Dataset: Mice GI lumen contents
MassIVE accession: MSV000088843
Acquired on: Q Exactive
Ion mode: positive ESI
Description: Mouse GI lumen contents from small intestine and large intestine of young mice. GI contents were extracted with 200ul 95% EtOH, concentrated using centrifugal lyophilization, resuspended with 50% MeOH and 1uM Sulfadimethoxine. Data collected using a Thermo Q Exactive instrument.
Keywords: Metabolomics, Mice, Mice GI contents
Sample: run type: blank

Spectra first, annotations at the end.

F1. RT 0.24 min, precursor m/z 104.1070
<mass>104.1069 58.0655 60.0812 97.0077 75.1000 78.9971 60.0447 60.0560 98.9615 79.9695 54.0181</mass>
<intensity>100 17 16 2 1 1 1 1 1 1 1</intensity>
<annotation>"precursor" "C3H8N+ dimethyliminium" "C3H10N+ protonated trimethylamine" "" "" "" "C2H6NO+ (loss of C3H8)" "" "" "" ""</annotation>
F2. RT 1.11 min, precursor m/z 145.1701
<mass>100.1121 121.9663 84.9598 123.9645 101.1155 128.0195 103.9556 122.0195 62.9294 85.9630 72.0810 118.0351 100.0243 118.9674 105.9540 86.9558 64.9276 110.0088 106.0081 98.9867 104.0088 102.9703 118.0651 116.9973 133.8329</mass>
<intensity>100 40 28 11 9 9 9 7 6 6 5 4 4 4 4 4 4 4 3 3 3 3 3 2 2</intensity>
<annotation>"C6H14N+ (loss of C2H7N)" "" "" "" "" "" "" "" "" "" "C4H10N+ (loss of C4H11N)" "" "" "" "" "" "" "" "" "" "" "" "" "" ""</annotation>
F3. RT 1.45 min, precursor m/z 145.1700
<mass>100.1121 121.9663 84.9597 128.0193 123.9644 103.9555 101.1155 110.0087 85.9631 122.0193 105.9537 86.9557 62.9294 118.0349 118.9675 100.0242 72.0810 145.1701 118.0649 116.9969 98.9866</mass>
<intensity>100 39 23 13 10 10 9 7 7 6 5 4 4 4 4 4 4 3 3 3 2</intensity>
<annotation>"C6H14N+ (loss of C2H7N)" "" "" "" "" "" "" "" "" "" "" "" "" "" "" "" "" "precursor" "" "" ""</annotation>
F4. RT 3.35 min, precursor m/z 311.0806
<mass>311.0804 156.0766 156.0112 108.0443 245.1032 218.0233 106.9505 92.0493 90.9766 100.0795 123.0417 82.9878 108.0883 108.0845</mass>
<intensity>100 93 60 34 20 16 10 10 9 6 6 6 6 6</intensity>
<annotation>"precursor" "C6H10N3O2+" "C6H6NO2S+" "C6H6NO+" "C12H13N4O2+ (loss of H2O2S)" "C6H8N3O4S+ (loss of C6H7N)" "" "" "" "" "" "" "" ""</annotation>
F5. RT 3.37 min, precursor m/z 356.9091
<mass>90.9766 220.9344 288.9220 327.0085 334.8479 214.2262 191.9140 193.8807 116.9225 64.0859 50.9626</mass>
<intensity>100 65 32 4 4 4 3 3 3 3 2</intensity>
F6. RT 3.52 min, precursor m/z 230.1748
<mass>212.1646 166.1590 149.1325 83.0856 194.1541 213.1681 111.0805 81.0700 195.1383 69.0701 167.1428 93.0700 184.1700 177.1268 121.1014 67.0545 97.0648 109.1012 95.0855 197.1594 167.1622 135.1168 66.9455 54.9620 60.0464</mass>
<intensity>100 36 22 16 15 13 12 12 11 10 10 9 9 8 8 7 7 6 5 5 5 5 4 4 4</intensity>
<annotation>"C12H22NO2+ (loss of H2O)" "C11H20N+ (loss of CH2O2 + H2O)" "C11H17+ (loss of CH7NO3)" "C6H11+" "C12H20NO+ (loss of 2 H2O)" "" "C7H11O+" "C6H9+" "C12H19O2+ (loss of H2O + NH3)" "C5H9+" "C11H19O+ (loss of CH5NO2)" "C7H9+" "C11H22NO+ (loss of CH2O2)" "C12H17O+ (loss of 2 H2O + NH3)" "C9H13+" "C5H7+" "C6H9O+" "C8H13+" "C7H11+" "" "" "C10H15+ (loss of C2H9NO3)" "" "" ""</annotation>
F7. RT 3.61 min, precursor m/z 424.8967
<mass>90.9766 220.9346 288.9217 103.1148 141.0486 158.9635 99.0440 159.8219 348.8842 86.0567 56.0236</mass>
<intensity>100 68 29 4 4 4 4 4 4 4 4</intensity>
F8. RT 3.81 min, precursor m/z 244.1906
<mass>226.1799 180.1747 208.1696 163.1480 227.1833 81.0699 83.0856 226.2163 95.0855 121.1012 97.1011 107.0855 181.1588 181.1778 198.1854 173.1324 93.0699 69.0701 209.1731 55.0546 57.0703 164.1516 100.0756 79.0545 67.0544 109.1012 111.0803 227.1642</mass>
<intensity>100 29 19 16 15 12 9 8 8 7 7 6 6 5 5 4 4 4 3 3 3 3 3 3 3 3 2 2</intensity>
<annotation>"C13H24NO2+ (loss of H2O)" "C12H22N+ (loss of CH2O2 + H2O)" "C13H22NO+ (loss of 2 H2O)" "C12H19+ (loss of CH7NO3)" "" "C6H9+" "C6H11+" "" "C7H11+" "C9H13+" "C7H13+" "C8H11+" "C12H21O+ (loss of CH5NO2)" "" "C12H24NO+ (loss of CH2O2)" "" "" "" "" "" "" "" "" "" "" "" "" ""</annotation>
F9. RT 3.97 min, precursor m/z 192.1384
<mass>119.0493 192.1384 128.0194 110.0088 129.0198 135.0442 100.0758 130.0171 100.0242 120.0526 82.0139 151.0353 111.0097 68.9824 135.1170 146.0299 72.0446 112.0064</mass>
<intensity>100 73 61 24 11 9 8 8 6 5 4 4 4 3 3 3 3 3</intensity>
<annotation>"C8H7O+ (loss of C4H11N)" "precursor" "" "" "" "" "C5H10NO+ (loss of C7H8)" "" "" "" "" "" "" "" "" "" "" ""</annotation>
F10. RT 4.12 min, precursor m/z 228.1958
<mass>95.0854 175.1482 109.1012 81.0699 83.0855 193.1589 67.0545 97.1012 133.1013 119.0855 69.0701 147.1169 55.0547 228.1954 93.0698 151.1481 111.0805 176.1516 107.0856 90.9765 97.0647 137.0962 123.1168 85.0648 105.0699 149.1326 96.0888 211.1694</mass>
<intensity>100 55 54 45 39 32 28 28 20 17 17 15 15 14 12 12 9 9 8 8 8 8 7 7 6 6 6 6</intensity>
<annotation>"C7H11+" "C13H19+ (loss of 2 H2O + NH3)" "C8H13+" "C6H9+" "C6H11+" "C13H21O+ (loss of H2O + NH3)" "C5H7+" "C7H13+" "C10H13+ (loss of C3H13NO2)" "C9H11+" "C5H9+" "C11H15+ (loss of C2H11NO2)" "C4H7+" "precursor" "C7H9+" "C11H19+ (loss of C2H7NO2)" "C7H11O+" "" "C8H11+" "" "C6H9O+" "" "C9H15+" "C5H9O+" "C8H9+" "C11H17+ (loss of C2H9NO2)" "" "C13H23O2+ (loss of NH3)"</annotation>
F11. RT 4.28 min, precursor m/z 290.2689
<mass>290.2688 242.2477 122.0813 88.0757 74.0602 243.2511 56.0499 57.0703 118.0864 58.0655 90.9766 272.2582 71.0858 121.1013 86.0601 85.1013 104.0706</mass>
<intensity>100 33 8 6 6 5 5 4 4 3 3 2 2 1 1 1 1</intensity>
<annotation>"precursor" "C15H32NO+ (loss of CH4O2)" "C4H12NO3+" "C4H10NO+" "C3H8NO+" "" "C3H6N+" "C4H9+" "C5H12NO2+" "C3H8N+" "" "C16H34NO2+ (loss of H2O)" "C5H11+" "" "" "" ""</annotation>
F12. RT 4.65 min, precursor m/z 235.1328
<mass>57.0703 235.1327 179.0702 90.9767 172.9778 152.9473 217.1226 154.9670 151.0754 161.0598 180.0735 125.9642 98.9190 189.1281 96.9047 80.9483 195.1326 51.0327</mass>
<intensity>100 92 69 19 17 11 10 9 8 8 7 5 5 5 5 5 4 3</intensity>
<annotation>"C4H9+" "precursor" "C10H11O3+ (loss of C4H8)" "" "" "" "C14H17O2+ (loss of H2O)" "" "C9H11O2+ (loss of C5H8O)" "C10H9O2+ (loss of C4H10O)" "" "" "" "C13H17O+ (loss of CH2O2)" "" "" "" ""</annotation>
F13. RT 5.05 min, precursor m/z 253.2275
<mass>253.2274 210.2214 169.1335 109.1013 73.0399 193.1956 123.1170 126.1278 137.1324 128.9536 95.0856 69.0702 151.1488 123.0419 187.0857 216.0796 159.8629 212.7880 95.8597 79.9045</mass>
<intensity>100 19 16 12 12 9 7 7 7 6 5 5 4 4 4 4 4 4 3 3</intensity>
<annotation>"precursor" "C14H28N+ (loss of HNCO)" "C9H17N2O+ (loss of C6H12)" "C8H13+" "C2H5N2O+" "C14H25+ (loss of CH4N2O)" "C9H15+" "C8H16N+" "C10H17+" "" "C7H11+" "C5H9+" "C11H19+" "" "" "" "" "" "" ""</annotation>
F14. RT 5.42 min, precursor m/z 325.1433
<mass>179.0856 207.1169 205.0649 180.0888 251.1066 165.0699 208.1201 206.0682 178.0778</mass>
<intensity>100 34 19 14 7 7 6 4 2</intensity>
<annotation>"C14H11+" "C16H15+" "C15H9O+" "" "C17H15O2+ (loss of C3H6O2)" "C13H9+" "" "" ""</annotation>
F15. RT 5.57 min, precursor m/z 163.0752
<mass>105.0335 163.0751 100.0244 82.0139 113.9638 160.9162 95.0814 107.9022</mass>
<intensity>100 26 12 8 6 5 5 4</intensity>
<annotation>"C7H5O+ (loss of C3H6O)" "precursor" "" "" "" "" "" ""</annotation>
F16. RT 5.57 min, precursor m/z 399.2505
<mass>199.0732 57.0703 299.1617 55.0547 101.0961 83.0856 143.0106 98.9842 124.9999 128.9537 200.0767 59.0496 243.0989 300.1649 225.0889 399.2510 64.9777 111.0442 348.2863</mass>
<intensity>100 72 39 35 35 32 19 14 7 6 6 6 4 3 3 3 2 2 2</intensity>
<annotation>"C6H16O5P+" "C4H9+" "C12H28O6P+" "C4H7+" "C6H13O+" "C6H11+" "C2H8O5P+" "H4O4P+" "C2H6O4P+" "" "" "C3H7O+" "C8H20O6P+" "" "" "precursor" "" "" ""</annotation>
F17. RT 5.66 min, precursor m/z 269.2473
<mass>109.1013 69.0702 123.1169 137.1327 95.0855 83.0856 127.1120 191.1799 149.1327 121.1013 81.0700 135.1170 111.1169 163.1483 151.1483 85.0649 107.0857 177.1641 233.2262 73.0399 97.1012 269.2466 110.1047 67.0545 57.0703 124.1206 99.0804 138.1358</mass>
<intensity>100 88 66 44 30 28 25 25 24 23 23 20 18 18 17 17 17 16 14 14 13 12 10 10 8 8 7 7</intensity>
<annotation>"C8H13+" "C5H9+" "C9H15+" "C10H17+" "C7H11+" "C6H11+" "C8H15O+" "C14H23+ (loss of C3H10O2)" "" "C9H13+" "C6H9+" "C10H15+" "C8H15+" "" "C11H19+" "C5H9O+" "C8H11+" "" "C17H29+ (loss of 2 H2O)" "" "C7H13+" "precursor" "" "C5H7+" "C4H9+" "" "C6H11O+" ""</annotation>
F18. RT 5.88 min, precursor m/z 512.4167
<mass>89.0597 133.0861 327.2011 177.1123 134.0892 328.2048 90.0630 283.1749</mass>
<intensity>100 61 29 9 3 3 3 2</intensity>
<annotation>"C4H9O2+" "C6H13O3+" "C14H31O8+" "C8H17O4+" "" "" "" ""</annotation>
F19. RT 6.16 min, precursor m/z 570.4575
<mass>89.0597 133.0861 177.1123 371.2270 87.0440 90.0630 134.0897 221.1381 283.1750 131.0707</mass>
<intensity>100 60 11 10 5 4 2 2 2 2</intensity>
<annotation>"C4H9O2+" "C6H13O3+" "C8H17O4+" "C16H35O9+" "C4H7O2+" "" "" "" "" ""</annotation>
F20. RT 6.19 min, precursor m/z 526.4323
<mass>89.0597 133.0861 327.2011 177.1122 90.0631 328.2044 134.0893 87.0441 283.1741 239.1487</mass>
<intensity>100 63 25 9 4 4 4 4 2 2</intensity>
<annotation>"" "" "C14H31O8+" "" "" "" "" "" "" ""</annotation>

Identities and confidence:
F1 (104.1070): Best structure, with high confidence: Choline, C[N+](C)(C)CCO (C5H14NO, [M]+).
Chance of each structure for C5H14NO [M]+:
  Choline, C[N+](C)(C)CCO (0.96)
  none of these (0.04)
F2 (145.1701): Likely formula C8H20N2 ([M+H]+, ion C8H21N2+).
Chance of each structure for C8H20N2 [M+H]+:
  N,N'-diethylbutane-1,4-diamine, CCNCCCCNCC (0.27)
  none of these (0.73)
F3 (145.1700): Likely formula C8H20N2 ([M+H]+, ion C8H21N2+).
Chance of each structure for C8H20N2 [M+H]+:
  N,N'-diethylbutane-1,4-diamine, CCNCCCCNCC (0.27)
  none of these (0.73)
F4 (311.0806): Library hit: Sulfadimethoxine; C12H14N4O4S; [M+H]+; COc1cc(NS(=O)(=O)c2ccc(N)cc2)nc(OC)n1.
F5 (356.9091): Not annotated.
F6 (230.1748): Likely formula C12H23NO3 ([M+H]+, ion C12H24NO3+).
Chance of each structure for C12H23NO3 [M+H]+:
  12-amino-12-oxododecanoic acid, NC(=O)CCCCCCCCCCC(=O)O (in silico) (0.21)
  none of these (0.79)
F7 (424.8967): No confident match or formula.
F8 (244.1906): Likely formula C13H25NO3 ([M+H]+, ion C13H26NO3+).
Chance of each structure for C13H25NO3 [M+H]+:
  13-amino-13-oxotridecanoic acid, NC(=O)CCCCCCCCCCCC(=O)O (in silico) (0.21)
  none of these (0.79)
F9 (192.1384): Composition C12H18NO+; not identified further. Class: Benzene and substituted derivatives.
F10 (228.1958): Composition C13H26NO2+; not identified further.
F11 (290.2689): Composition C16H36NO3+; not identified further.
F12 (235.1328): Likely formula C14H18O3 ([M+H]+, ion C14H19O3+).
Chance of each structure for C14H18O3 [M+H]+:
  7-tert-butyl-5,8-dihydroxy-3,4-dihydro-2H-naphthalen-1-one, CC(C)(C)c1cc(O)c2c(c1O)C(=O)CCC2 (0.09)
  1-(3-acetyl-5-tert-butyl-2-hydroxyphenyl)ethanone, CC(=O)c1cc(C(C)(C)C)cc(C(C)=O)c1O (0.04)
  CC(C)(C)c1cc(C(=O)O)c(O)c2c1CCC2 (0.04)
  none of these (0.83)
F13 (253.2275): Composition C15H29N2O+; not identified further.
F14 (325.1433): Likely formula C20H20O4 ([M+H]+, ion C20H21O4+).
Chance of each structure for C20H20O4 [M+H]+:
  ethyl 9-(2-ethoxy-2-oxoethyl)fluorene-9-carboxylate, CCOC(=O)CC1(C(=O)OCC)c2ccccc2-c2ccccc21 (0.30)
  CCOC(=O)C1(C(=O)OCC)Cc2ccccc2-c2ccccc21 (in silico) (0.08)
  diethyl 2-(9H-fluoren-9-yl)propanedioate, CCOC(=O)C(C(=O)OCC)C1c2ccccc2-c2ccccc21 (0.07)
  none of these (0.55)
F15 (163.0752): Composition C10H11O2+; not identified further. Possibly formed in the source.
F16 (399.2505): Best structure, with high confidence: Tri(butoxyethyl)phosphate, CCCCOCCOP(=O)(OCCOCCCC)OCCOCCCC (C18H39O7P, [M+H]+). Class: Organic phosphoric acids and derivatives.
Chance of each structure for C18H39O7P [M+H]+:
  Tri(butoxyethyl)phosphate, CCCCOCCOP(=O)(OCCOCCCC)OCCOCCCC (0.97)
  none of these (0.03)
F17 (269.2473): Likely formula C17H32O2 ([M+H]+, ion C17H33O2+).
Chance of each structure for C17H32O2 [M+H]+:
  CC(O)CC1C(C)(O)CCC2C(C)(C)CCCC21C (0.16)
  none of these (0.84)
F18 (512.4167): Likely formula C26H54O8 ([M+NH4]+, ion C26H58NO8+).
Chance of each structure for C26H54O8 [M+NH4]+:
  Dodecylheptaglycol, CCCCCCCCCCCCOCCOCCOCCOCCOCCOCCOCCO (0.30)
  CCCCCCCCCCC(C)OCCOCCOCCOCCOCCOCCOCCO (in silico) (0.05)
  none of these (0.65)
F19 (570.4575): Likely formula C29H60O9 ([M+NH4]+, ion C29H64NO9+).
Chance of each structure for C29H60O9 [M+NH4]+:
  CCCCCCCCCCCC(C)OCCOCCOCCOCCOCCOCCOCCOCCO (0.26)
  CCCCCCCCCCCCCOCCOCCOCCOCCOCCOCCOCCOCCO (0.14)
  CCCCCCCCCCC(CC)OCCOCCOCCOCCOCCOCCOCCOCCO (in silico) (0.04)
  CCCCCCC(CCCCCC)OCCOCCOCCOCCOCCOCCOCCOCCO (in silico) (0.03)
  none of these (0.53)
F20 (526.4323): Likely formula C27H56O8 ([M+NH4]+, ion C27H60NO8+). Class: Organooxygen compounds.
Chance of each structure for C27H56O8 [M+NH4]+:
  CCCCCCCCCCCCCOCCOCCOCCOCCOCCOCCOCCO (0.19)
  CCCCCCCCCCCC(C)OCCOCCOCCOCCOCCOCCOCCO (in silico) (0.10)
  none of these (0.71)
